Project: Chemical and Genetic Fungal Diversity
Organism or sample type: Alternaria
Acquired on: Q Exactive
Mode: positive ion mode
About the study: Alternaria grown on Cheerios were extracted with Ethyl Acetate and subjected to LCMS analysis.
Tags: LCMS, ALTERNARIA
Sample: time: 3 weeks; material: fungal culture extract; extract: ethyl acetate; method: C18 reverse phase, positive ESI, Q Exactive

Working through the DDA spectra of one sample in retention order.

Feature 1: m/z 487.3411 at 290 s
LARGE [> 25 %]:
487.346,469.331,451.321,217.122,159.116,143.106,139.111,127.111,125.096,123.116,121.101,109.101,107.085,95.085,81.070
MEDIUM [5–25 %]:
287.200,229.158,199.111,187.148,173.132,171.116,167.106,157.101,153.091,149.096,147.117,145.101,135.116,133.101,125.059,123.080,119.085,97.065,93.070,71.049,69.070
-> Composition C30H47O5+; not identified further.
Assigned peaks: 69.070 = C5H9+; 71.049 = C4H7O+; 81.070 = C6H9+; 93.070 = C7H9+; 95.085 = C7H11+; 97.065 = C6H9O+; 107.085 = C8H11+; 109.101 = C8H13+; 119.085 = C9H11+; 123.080 = C8H11O+; 123.116 = C9H15+; 125.059 = C7H9O2+; 125.096 = C8H13O+; 127.111 = C8H15O+; 133.101 = C10H13+; 135.116 = C10H15+; 139.111 = C9H15O+; 143.106 = C8H15O2+; 145.101 = C11H13+; 147.117 = C11H15+; 149.096 = C10H13O+; 153.091 = C9H13O2+; 157.101 = C12H13+; 159.116 = C12H15+; 167.106 = C10H15O2+; 171.116 = C13H15+; 173.132 = C13H17+; 187.148 = C14H19+; 199.111 = C14H15O+; 217.122 = C14H17O2+; 229.158 = C16H21O+; 287.200 = C19H27O2+; 469.331 = C30H45O4+ (H2O lost)

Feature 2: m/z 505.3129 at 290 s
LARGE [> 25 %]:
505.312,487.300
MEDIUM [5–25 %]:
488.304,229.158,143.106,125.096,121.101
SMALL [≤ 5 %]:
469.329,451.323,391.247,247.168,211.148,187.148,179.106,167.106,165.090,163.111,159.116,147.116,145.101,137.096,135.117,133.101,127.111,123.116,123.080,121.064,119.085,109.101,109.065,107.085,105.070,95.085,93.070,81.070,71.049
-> Likely formula C27H46O7 ([M+Na]+, ion C27H46NaO7+).
Assigned peaks: 71.049 = C4H7O+; 81.070 = C6H9+; 93.070 = C7H9+; 95.085 = C7H11+; 105.070 = C8H9+; 107.085 = C8H11+; 109.065 = C7H9O+; 109.101 = C8H13+; 119.085 = C9H11+; 121.064 = C8H9O+; 123.080 = C8H11O+; 123.116 = C9H15+; 125.096 = C8H13O+; 127.111 = C8H15O+; 133.101 = C10H13+; 135.117 = C10H15+; 137.096 = C9H13O+; 143.106 = C8H15O2+; 145.101 = C11H13+; 147.116 = C11H15+; 159.116 = C12H15+; 163.111 = C11H15O+; 165.090 = C10H13O2+; 167.106 = C10H15O2+; 179.106 = C11H15O2+; 187.148 = C14H19+; 211.148 = C16H19+; 229.158 = C16H21O+; 247.168 = C16H23O2+; 391.247 = C23H35O5+; 487.300 = C27H44NaO6+ (H2O lost); 505.312 = precursor

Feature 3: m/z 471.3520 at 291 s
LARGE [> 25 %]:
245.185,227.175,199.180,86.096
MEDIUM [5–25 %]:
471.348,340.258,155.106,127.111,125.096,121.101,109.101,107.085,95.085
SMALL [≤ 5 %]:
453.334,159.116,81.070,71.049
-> Likely formula C24H46N4O5 ([M+H]+, ion C24H47N4O5+).
Assigned peaks: 71.049 = C4H7O+; 81.070 = C6H9+; 86.096 = C5H12N+; 95.085 = C7H11+; 107.085 = C8H11+; 109.101 = C8H13+; 125.096 = C8H13O+; 127.111 = C8H15O+; 155.106 = C9H15O2+; 159.116 = C12H15+; 199.180 = C11H23N2O+; 227.175 = C12H23N2O2+; 245.185 = C12H25N2O3+; 340.258 = C18H34N3O3+; 471.348 = precursor

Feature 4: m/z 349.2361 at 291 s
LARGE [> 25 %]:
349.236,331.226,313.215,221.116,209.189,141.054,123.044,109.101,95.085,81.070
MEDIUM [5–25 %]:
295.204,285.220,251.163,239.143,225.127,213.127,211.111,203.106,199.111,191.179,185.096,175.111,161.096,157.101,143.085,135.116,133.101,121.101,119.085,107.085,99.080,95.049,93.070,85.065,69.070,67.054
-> Composition C21H33O4+; not identified further.
Assigned peaks: 67.054 = C5H7+; 69.070 = C5H9+; 81.070 = C6H9+; 85.065 = C5H9O+; 93.070 = C7H9+; 95.049 = C6H7O+; 95.085 = C7H11+; 99.080 = C6H11O+; 107.085 = C8H11+; 109.101 = C8H13+; 119.085 = C9H11+; 123.044 = C7H7O2+; 133.101 = C10H13+; 135.116 = C10H15+; 141.054 = C7H9O3+; 143.085 = C11H11+; 157.101 = C12H13+; 161.096 = C11H13O+; 175.111 = C12H15O+; 185.096 = C13H13O+; 191.179 = C14H23+; 203.106 = C13H15O2+; 209.189 = C14H25O+; 221.116 = C13H17O3+; 251.163 = C15H23O3+ (C6H10O lost); 285.220 = C20H29O+ (CH2O2 + H2O lost); 295.204 = C21H27O+ (3 H2O lost); 313.215 = C21H29O2+ (2 H2O lost); 331.226 = C21H31O3+ (H2O lost); 349.236 = precursor

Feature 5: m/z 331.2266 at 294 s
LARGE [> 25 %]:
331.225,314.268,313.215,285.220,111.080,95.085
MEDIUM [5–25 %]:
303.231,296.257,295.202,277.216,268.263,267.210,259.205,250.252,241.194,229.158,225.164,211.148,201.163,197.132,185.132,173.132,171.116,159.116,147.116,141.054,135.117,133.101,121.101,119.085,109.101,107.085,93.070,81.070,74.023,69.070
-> Composition C21H31O3+; not identified further.
Assigned peaks: 69.070 = C5H9+; 81.070 = C6H9+; 93.070 = C7H9+; 95.085 = C7H11+; 107.085 = C8H11+; 109.101 = C8H13+; 111.080 = C7H11O+; 119.085 = C9H11+; 133.101 = C10H13+; 135.117 = C10H15+; 141.054 = C7H9O3+; 147.116 = C11H15+; 159.116 = C12H15+; 171.116 = C13H15+; 173.132 = C13H17+; 185.132 = C14H17+; 197.132 = C15H17+; 201.163 = C15H21+; 211.148 = C16H19+; 225.164 = C17H21+; 229.158 = C16H21O+; 241.194 = C18H25+ (C3H6O3 lost); 259.205 = C18H27O+ (C3H4O2 lost); 267.210 = C20H27+ (CH2O2 + H2O lost); 277.216 = C18H29O2+ (C3H2O lost); 285.220 = C20H29O+ (CH2O2 lost); 303.231 = C20H31O2+ (CO lost); 313.215 = C21H29O2+ (H2O lost); 331.225 = precursor
